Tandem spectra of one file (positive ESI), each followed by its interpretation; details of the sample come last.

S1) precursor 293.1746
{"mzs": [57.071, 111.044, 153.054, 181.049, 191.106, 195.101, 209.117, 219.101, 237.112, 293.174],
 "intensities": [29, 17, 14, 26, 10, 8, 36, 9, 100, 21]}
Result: Likely formula C17H24O4 ([M+H]+, ion C17H25O4+). Confidence 0.82. RT 396 s.
Peak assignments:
- m/z 57.071 C4H9+
- m/z 111.044 C6H7O2+
- m/z 153.054 C8H9O3+
- m/z 181.049 C9H9O4+
- m/z 191.106 C12H15O2+
- m/z 195.101 C11H15O3+ loss of C6H10O
- m/z 209.117 C12H17O3+ loss of C5H8O
- m/z 219.101 C13H15O3+ loss of C4H10O
- m/z 237.112 C13H17O4+ loss of C4H8
- m/z 293.174 C17H25O4+ (precursor)

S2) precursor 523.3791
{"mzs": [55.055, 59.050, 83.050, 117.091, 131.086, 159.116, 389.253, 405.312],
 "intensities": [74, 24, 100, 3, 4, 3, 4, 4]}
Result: Composition C34H51O4+; not identified further. Confidence 0.94. RT 448 s.
Peak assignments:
- m/z 55.055 C4H7+
- m/z 59.050 C3H7O+
- m/z 83.050 C5H7O+

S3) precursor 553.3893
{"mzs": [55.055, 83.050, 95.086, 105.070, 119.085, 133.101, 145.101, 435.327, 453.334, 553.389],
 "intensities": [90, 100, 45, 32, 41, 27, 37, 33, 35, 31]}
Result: Composition C35H53O5+; not identified further. Confidence 0.99. RT 449 s.
Peak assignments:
- m/z 55.055 C4H7+
- m/z 83.050 C5H7O+
- m/z 95.086 C7H11+
- m/z 105.070 C8H9+
- m/z 119.085 C9H11+
- m/z 133.101 C10H13+
- m/z 145.101 C11H13+
- m/z 435.327 C30H43O2+
- m/z 553.389 C35H53O5+ (precursor)

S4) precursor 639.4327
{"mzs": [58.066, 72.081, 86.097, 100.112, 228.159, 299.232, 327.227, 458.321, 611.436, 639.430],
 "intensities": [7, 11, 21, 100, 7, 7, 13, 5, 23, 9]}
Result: Likely formula C33H58N4O8 ([M+H]+, ion C33H59N4O8+). Class: Peptidomimetics. Confidence 0.99. RT 453 s.
Peak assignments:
- m/z 58.066 C3H8N+
- m/z 72.081 C4H10N+
- m/z 86.097 C5H12N+
- m/z 100.112 C6H14N+
- m/z 228.159 C12H22NO3+
- m/z 299.232 C16H31N2O3+
- m/z 327.227 C17H31N2O4+
- m/z 458.321 C23H44N3O6+
- m/z 611.436 C32H59N4O7+ loss of CO
- m/z 639.430 C33H59N4O8+ (precursor)
Possible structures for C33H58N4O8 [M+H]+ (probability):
- Sporidesmolide-I, CC(C)CC1N=C(O)C(C(C)C)N=C(O)C(C(C)C)OC(=O)C(CC(C)C)N(C)C(=O)C(C(C)C)N=C(O)C(C(C)C)OC1=O, p=0.30
- CC(C)CC1NC(=O)C(C(C)C)NC(=O)CC(C)COC(=O)C(CC(C)C)N(C)C(=O)C(C(C)C)NC(=O)C(C(C)C)OC1=O, p=0.15
- other, p=0.55

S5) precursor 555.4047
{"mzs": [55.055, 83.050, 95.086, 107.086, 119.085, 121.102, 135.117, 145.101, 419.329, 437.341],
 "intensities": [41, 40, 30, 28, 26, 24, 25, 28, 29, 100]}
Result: Composition C35H55O5+; not identified further. Confidence 0.99. RT 490 s.
Peak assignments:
- m/z 55.055 C4H7+
- m/z 83.050 C5H7O+
- m/z 95.086 C7H11+
- m/z 107.086 C8H11+
- m/z 119.085 C9H11+
- m/z 121.102 C9H13+
- m/z 135.117 C10H15+
- m/z 145.101 C11H13+
- m/z 437.341 C30H45O2+
Possible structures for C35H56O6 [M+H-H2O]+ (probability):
- CC=C(C)C(=O)OCC12C(O)CC3(C)C(=CCC4C5(C)CCC(O)C(C)(C)C5CCC43C)C1CC(C)(C)C(O)C2O, p=0.13
- barringtogenol-C 21-angelate, CC=C(C)C(=O)OC1C(O)C2(CO)C(O)CC3(C)C(=CCC4C5(C)CCC(O)C(C)(C)C5CCC43C)C2CC1(C)C, p=0.04
- other, p=0.83

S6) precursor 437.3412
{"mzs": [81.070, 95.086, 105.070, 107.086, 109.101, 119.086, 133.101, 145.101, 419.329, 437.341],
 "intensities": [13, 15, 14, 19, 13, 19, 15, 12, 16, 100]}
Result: Composition C30H45O2+; not identified further. Confidence 1.00. Possibly an in-source product of S5. RT 492 s.
Peak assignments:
- m/z 81.070 C6H9+
- m/z 95.086 C7H11+
- m/z 105.070 C8H9+
- m/z 107.086 C8H11+
- m/z 109.101 C8H13+
- m/z 119.086 C9H11+
- m/z 133.101 C10H13+
- m/z 145.101 C11H13+
- m/z 419.329 C30H43O+ loss of H2O
- m/z 437.341 C30H45O2+ (precursor)

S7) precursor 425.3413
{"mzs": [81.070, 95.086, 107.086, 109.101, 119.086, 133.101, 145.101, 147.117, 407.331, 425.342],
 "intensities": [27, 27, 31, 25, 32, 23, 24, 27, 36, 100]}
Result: Composition C29H45O2+; not identified further. Confidence 0.90. RT 492 s.
Peak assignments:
- m/z 81.070 C6H9+
- m/z 95.086 C7H11+
- m/z 107.086 C8H11+
- m/z 109.101 C8H13+
- m/z 119.086 C9H11+
- m/z 133.101 C10H13+
- m/z 145.101 C11H13+
- m/z 147.117 C11H15+
- m/z 407.331 C29H43O+ loss of H2O
- m/z 425.342 C29H45O2+ (precursor)

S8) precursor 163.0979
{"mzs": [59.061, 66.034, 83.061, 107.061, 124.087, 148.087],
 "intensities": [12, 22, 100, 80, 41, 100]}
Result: Composition C8H11N4+; not identified further. Confidence 0.96. RT 529 s.
Peak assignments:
- m/z 59.061 C2H7N2+
- m/z 66.034 C4H4N+ loss of C4H7N3
- m/z 83.061 C4H7N2+ loss of C4H4N2
- m/z 107.061 C6H7N2+ loss of C2H4N2
- m/z 124.087 C6H10N3+ loss of C2HN

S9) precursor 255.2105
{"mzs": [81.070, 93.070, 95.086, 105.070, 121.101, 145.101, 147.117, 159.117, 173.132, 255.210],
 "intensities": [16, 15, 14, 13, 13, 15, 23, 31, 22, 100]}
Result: Composition C19H27+; not identified further. Class: Steroids and steroid derivatives. Confidence 1.00. RT 533 s.
Peak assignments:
- m/z 81.070 C6H9+
- m/z 93.070 C7H9+
- m/z 95.086 C7H11+
- m/z 105.070 C8H9+
- m/z 121.101 C9H13+
- m/z 145.101 C11H13+
- m/z 147.117 C11H15+
- m/z 159.117 C12H15+ loss of C7H12
- m/z 173.132 C13H17+ loss of C6H10
- m/z 255.210 C19H27+ (precursor)

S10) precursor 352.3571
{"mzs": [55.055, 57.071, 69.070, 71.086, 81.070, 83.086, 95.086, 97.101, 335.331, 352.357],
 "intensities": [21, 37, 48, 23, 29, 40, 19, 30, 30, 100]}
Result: Composition C23H46NO+; not identified further. Class: Fatty Acyls. Confidence 0.99. RT 568 s.
Peak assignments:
- m/z 55.055 C4H7+
- m/z 57.071 C4H9+
- m/z 69.070 C5H9+
- m/z 71.086 C5H11+
- m/z 81.070 C6H9+
- m/z 83.086 C6H11+
- m/z 95.086 C7H11+
- m/z 97.101 C7H13+
- m/z 335.331 C23H43O+ loss of NH3
- m/z 352.357 C23H46NO+ (precursor)

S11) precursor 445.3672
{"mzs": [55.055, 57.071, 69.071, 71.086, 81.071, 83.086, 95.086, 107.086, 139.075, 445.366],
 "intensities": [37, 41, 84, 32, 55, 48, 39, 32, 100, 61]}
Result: Composition C29H49O3+; not identified further. Confidence 0.98. RT 575 s.
Peak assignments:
- m/z 55.055 C4H7+
- m/z 57.071 C4H9+
- m/z 69.071 C5H9+
- m/z 71.086 C5H11+
- m/z 81.071 C6H9+
- m/z 83.086 C6H11+
- m/z 95.086 C7H11+
- m/z 107.086 C8H11+
- m/z 139.075 C8H11O2+
- m/z 445.366 C29H49O3+ (precursor)

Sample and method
Mass spectrometer: Q Exactive Plus
Method: C18 reverse phase, positive mode, Q Exactive Plus
Extract: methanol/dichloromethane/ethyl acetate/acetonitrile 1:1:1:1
State: TN
Material: backyard soil
Setting: city: Oak Ridge
Title: Universtiy of Oklahoma USA soils 2019
